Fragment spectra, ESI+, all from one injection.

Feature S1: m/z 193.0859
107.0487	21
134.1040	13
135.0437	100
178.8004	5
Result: Ion C11H13O3+, likely [M+H]+ of C11H12O3; structure open. Confidence 0.91. RT = 439 s.
Peaks:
- 107.0487 C7H7O+
- 135.0437 C8H7O2+
Ranked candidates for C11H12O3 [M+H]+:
- Helional, CC(C=O)Cc1ccc2c(c1)OCO2 (0.26)
- Piperonyl acetone, CC(=O)CCc1ccc2c(c1)OCO2 (0.05)
- something else (0.69)

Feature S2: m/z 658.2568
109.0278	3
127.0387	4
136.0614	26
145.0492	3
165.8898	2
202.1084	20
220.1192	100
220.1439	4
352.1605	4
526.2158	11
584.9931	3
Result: No annotation. RT = 439 s

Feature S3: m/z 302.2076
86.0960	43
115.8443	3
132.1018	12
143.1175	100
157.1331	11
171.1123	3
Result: Ion C14H28N3O4+, likely [M+H]+ of C14H27N3O4; structure open. Confidence 0.98. RT = 441 s.
Peaks:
- 86.0960 C5H12N+
- 132.1018 C6H14NO2+
- 143.1175 C7H15N2O+
- 157.1331 C8H17N2O+
Ranked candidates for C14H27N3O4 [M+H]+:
- Ala-Val-Leu, CC(C)CC(NC(=O)C(NC(=O)C(C)N)C(C)C)C(=O)O (0.09)
- Ala-Val-Ile, CCC(C)C(NC(=O)C(NC(=O)C(C)N)C(C)C)C(=O)O (0.06)
- something else (0.85)

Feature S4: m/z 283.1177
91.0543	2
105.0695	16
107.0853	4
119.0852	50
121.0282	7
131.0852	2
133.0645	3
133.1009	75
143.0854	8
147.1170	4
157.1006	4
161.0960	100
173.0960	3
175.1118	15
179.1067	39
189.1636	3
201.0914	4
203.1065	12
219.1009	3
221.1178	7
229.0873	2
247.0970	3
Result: The ion is C14H19O6+. Confidence 1.00. RT = 446 s.
Peaks:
- 105.0695 C8H9+
- 119.0852 C9H11+
- 121.0282 C7H5O2+
- 133.1009 C10H13+
- 143.0854 C11H11+
- 147.1170 C11H15+
- 161.0960 C11H13O+
- 175.1118 C12H15O+
- 179.1067 C11H15O2+
- 203.1065 C13H15O2+

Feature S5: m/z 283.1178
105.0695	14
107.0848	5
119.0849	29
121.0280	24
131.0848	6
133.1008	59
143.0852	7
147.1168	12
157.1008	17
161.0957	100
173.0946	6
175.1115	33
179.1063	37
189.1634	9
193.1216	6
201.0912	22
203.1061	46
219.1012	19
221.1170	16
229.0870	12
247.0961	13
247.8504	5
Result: The ion is C14H19O6+. Confidence 1.00. RT = 449 s.
Peaks:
- 105.0695 C8H9+
- 107.0848 C8H11+
- 119.0849 C9H11+
- 121.0280 C7H5O2+
- 131.0848 C10H11+
- 133.1008 C10H13+
- 143.0852 C11H11+
- 147.1168 C11H15+
- 157.1008 C12H13+
- 161.0957 C11H13O+
- 173.0946 C12H13O+
- 175.1115 C12H15O+
- 179.1063 C11H15O2+
- 193.1216 C12H17O2+
- 201.0912 C13H13O2+
- 203.1061 C13H15O2+
- 219.1012 C13H15O3+
- 221.1170 C13H17O3+
- 247.0961 C14H15O4+

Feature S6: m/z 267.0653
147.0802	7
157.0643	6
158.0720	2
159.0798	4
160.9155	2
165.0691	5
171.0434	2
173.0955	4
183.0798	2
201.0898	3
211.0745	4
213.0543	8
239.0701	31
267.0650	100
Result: The ion is C16H11O4+. Confidence 1.00. RT = 451 s.
Peaks:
- 165.0691 C13H9+
- 171.0434 C11H7O2+
- 183.0798 C13H11O+
- 211.0745 C14H11O2+
- 213.0543 C13H9O3+
- 239.0701 C15H11O3+
- 267.0650 C16H11O4+ precursor

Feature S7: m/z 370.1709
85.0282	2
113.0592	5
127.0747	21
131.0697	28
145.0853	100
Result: Tentative composition C14H28NO10+. Confidence 0.64. RT = 454 s.
Peaks:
- 113.0592 C6H9O2+
- 127.0747 C7H11O2+
- 131.0697 C6H11O3+
- 145.0853 C7H13O3+

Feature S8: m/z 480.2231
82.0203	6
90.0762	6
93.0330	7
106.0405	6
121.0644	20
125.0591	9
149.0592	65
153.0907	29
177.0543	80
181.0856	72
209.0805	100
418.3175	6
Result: Ion C24H34NO9+, likely [M+NH4]+ of C24H30O9; structure open. Confidence 0.97. RT = 456 s.
Peaks:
- 93.0330 C6H5O+
- 121.0644 C8H9O+
- 125.0591 C7H9O2+
- 149.0592 C9H9O2+
- 153.0907 C9H13O2+
- 177.0543 C10H9O3+
- 181.0856 C10H13O3+
- 209.0805 C11H13O4+

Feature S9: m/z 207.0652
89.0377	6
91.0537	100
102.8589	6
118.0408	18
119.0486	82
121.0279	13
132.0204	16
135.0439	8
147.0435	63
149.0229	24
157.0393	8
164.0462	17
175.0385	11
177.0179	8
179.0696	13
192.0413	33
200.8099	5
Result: [M+H-H2O]+, C11H12O5, COc1cc(C=CC(=O)O)cc(OC)c1O, Sinapic acid [level 2]. RT = 458 s.
Peaks:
- 89.0377 C7H5+
- 91.0537 C7H7+ benzyl/tropylium
- 118.0408 C8H6O+•
- 119.0486 C8H7O+
- 121.0279 C7H5O2+
- 135.0439 C8H7O2+
- 147.0435 C9H7O2+ coumaroyl acylium
- 149.0229 C8H5O3+
- 164.0462 C9H8O3+•
- 175.0385 C10H7O3+
- 177.0179 C9H5O4+
- 179.0696 C10H11O3+
- 192.0413 C10H8O4+•

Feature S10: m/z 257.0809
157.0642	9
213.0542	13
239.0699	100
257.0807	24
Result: The ion is C15H13O4+. Confidence 1.00. RT = 458 s.
Peaks:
- 157.0642 C11H9O+
- 213.0542 C13H9O3+
- 239.0699 C15H11O3+
- 257.0807 C15H13O4+ precursor

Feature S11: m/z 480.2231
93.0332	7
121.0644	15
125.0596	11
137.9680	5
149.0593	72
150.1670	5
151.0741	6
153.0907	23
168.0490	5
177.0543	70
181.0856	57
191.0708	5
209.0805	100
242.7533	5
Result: Ion C24H34NO9+, likely [M+NH4]+ of C24H30O9; structure open. Confidence 0.97. RT = 460 s.
Peaks:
- 93.0332 C6H5O+
- 121.0644 C8H9O+
- 125.0596 C7H9O2+
- 149.0593 C9H9O2+
- 151.0741 C9H11O2+
- 153.0907 C9H13O2+
- 168.0490 C4H10NO6+
- 177.0543 C10H9O3+
- 181.0856 C10H13O3+
- 209.0805 C11H13O4+

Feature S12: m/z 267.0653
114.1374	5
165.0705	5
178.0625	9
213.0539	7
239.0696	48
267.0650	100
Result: The ion is C16H11O4+. Confidence 0.98. RT = 461 s.
Peaks:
- 213.0539 C13H9O3+
- 239.0696 C15H11O3+
- 267.0650 C16H11O4+ precursor

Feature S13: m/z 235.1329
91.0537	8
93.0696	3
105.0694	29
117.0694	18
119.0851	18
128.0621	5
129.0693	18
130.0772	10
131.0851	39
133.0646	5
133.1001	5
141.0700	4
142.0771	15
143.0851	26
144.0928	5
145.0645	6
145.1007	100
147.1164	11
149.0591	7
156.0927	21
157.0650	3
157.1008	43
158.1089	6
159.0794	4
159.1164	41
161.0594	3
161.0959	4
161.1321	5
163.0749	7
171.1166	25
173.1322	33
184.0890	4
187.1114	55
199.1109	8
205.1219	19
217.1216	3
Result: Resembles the [M+H-H2O]+ spectrum of 10,12-dihydroxy-9-methyl-4,13-dimethylene-6-oxatricyclo[7.4.0.0<3,7>]tridecan- 5-one (C=C1C(=O)OC2CC3(C)C(O)CC(O)C(=C)C3CC12, m/z 247.1329); the precursor differs by -C. That gives C14H19O3+. The link is tentative. RT = 461 s.
Peaks:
- 91.0537 C7H7+
- 93.0696 C7H9+
- 105.0694 C8H9+
- 117.0694 C9H9+
- 119.0851 C9H11+
- 129.0693 C10H9+
- 131.0851 C10H11+
- 133.0646 C9H9O+
- 133.1001 C10H13+
- 141.0700 C11H9+
- 142.0771 C11H10+•
- 143.0851 C11H11+
- 145.0645 C10H9O+
- 145.1007 C11H13+
- 147.1164 C11H15+
- 149.0591 C9H9O2+
- 156.0927 C12H12+•
- 157.1008 C12H13+
- 159.0794 C11H11O+
- 159.1164 C12H15+
- 161.0594 C10H9O2+
- 161.1321 C12H17+
- 163.0749 C10H11O2+
- 171.1166 C13H15+
- 173.1322 C13H17+
- 187.1114 C13H15O+
- 199.1109 C14H15O+
- 205.1219 C13H17O2+
- 217.1216 C14H17O2+

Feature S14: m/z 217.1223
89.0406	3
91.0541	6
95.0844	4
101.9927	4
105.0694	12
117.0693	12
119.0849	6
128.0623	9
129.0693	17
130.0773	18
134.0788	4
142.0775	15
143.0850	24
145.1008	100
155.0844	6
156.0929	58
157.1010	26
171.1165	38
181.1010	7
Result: The ion is C14H17O2+. Confidence 1.00. RT = 461 s.
Peaks:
- 91.0541 C7H7+
- 95.0844 C7H11+
- 105.0694 C8H9+
- 117.0693 C9H9+
- 119.0849 C9H11+
- 129.0693 C10H9+
- 130.0773 C10H10+•
- 142.0775 C11H10+•
- 143.0850 C11H11+
- 145.1008 C11H13+
- 155.0844 C12H11+
- 156.0929 C12H12+•
- 157.1010 C12H13+
- 171.1165 C13H15+
- 181.1010 C14H13+

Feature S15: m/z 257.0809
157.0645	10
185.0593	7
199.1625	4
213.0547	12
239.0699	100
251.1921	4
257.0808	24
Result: The ion is C15H13O4+. Confidence 1.00. RT = 464 s.
Peaks:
- 157.0645 C11H9O+
- 185.0593 C12H9O2+
- 213.0547 C13H9O3+
- 239.0699 C15H11O3+
- 257.0808 C15H13O4+ precursor

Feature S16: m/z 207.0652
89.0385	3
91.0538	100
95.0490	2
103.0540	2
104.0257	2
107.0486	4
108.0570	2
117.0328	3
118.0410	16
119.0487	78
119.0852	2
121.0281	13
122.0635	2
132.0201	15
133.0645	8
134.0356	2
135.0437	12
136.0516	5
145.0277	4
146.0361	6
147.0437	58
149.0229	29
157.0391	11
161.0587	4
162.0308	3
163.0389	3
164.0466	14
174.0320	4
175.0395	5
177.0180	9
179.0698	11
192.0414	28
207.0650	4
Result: Neutral formula C11H12O5 ([M+H-H2O]+); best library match Sinapic acid, SMILES COc1cc(C=CC(=O)O)cc(OC)c1O. RT = 464 s.
Peaks:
- 89.0385 C7H5+
- 91.0538 C7H7+ benzyl/tropylium
- 103.0540 C8H7+
- 107.0486 C7H7O+
- 117.0328 C8H5O+
- 118.0410 C8H6O+•
- 119.0487 C8H7O+
- 121.0281 C7H5O2+
- 135.0437 C8H7O2+
- 145.0277 C9H5O2+
- 147.0437 C9H7O2+ coumaroyl acylium
- 149.0229 C8H5O3+
- 163.0389 C9H7O3+ caffeoyl acylium
- 164.0466 C9H8O3+•
- 177.0180 C9H5O4+
- 179.0698 C10H11O3+
- 192.0414 C10H8O4+•
- 207.0650 C11H11O4+ precursor

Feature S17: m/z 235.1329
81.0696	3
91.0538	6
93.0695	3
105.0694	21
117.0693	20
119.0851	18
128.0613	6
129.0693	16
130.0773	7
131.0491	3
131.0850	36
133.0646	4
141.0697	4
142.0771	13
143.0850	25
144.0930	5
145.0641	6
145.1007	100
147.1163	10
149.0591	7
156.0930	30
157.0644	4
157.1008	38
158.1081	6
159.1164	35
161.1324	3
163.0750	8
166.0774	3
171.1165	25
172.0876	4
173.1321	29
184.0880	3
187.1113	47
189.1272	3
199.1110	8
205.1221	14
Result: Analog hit: 10,12-dihydroxy-9-methyl-4,13-dimethylene-6-oxatricyclo[7.4.0.0<3,7>]tridecan- 5-one | C=C1C(=O)OC2CC3(C)C(O)CC(O)C(=C)C3CC12 | [M+H-H2O]+ | delta -12.0000 | -C. Ion formula C14H19O3+. The scaffold is a hypothesis. RT = 465 s.
Peaks:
- 81.0696 C6H9+
- 91.0538 C7H7+
- 93.0695 C7H9+
- 105.0694 C8H9+
- 117.0693 C9H9+
- 119.0851 C9H11+
- 129.0693 C10H9+
- 131.0491 C9H7O+
- 131.0850 C10H11+
- 133.0646 C9H9O+
- 141.0697 C11H9+
- 142.0771 C11H10+•
- 143.0850 C11H11+
- 145.0641 C10H9O+
- 145.1007 C11H13+
- 147.1163 C11H15+
- 149.0591 C9H9O2+
- 156.0930 C12H12+•
- 157.1008 C12H13+
- 159.1164 C12H15+
- 161.1324 C12H17+
- 163.0750 C10H11O2+
- 171.1165 C13H15+
- 173.1321 C13H17+
- 187.1113 C13H15O+
- 189.1272 C13H17O+
- 199.1110 C14H15O+
- 205.1221 C13H17O2+

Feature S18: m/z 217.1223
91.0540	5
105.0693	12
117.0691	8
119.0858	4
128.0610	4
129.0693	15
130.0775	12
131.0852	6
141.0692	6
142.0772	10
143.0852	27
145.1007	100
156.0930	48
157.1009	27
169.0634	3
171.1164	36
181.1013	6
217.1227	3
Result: The ion is C14H17O2+. Confidence 1.00. RT = 465 s.
Peaks:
- 91.0540 C7H7+
- 105.0693 C8H9+
- 117.0691 C9H9+
- 119.0858 C9H11+
- 129.0693 C10H9+
- 130.0775 C10H10+•
- 131.0852 C10H11+
- 141.0692 C11H9+
- 143.0852 C11H11+
- 145.1007 C11H13+
- 156.0930 C12H12+•
- 157.1009 C12H13+
- 171.1164 C13H15+
- 181.1013 C14H13+
- 217.1227 C14H17O2+ precursor

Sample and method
Organism: Sorghum bicolor
Instrument: Orbitrap Fusion
Study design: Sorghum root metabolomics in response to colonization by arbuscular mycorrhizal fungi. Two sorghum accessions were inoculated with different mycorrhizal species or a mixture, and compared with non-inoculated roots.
Strain: accession PI56
Material: root
Method: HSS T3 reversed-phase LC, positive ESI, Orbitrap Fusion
Title: Sorghum Root Metabolomics
Keywords: Sorghum, root, plant
MassIVE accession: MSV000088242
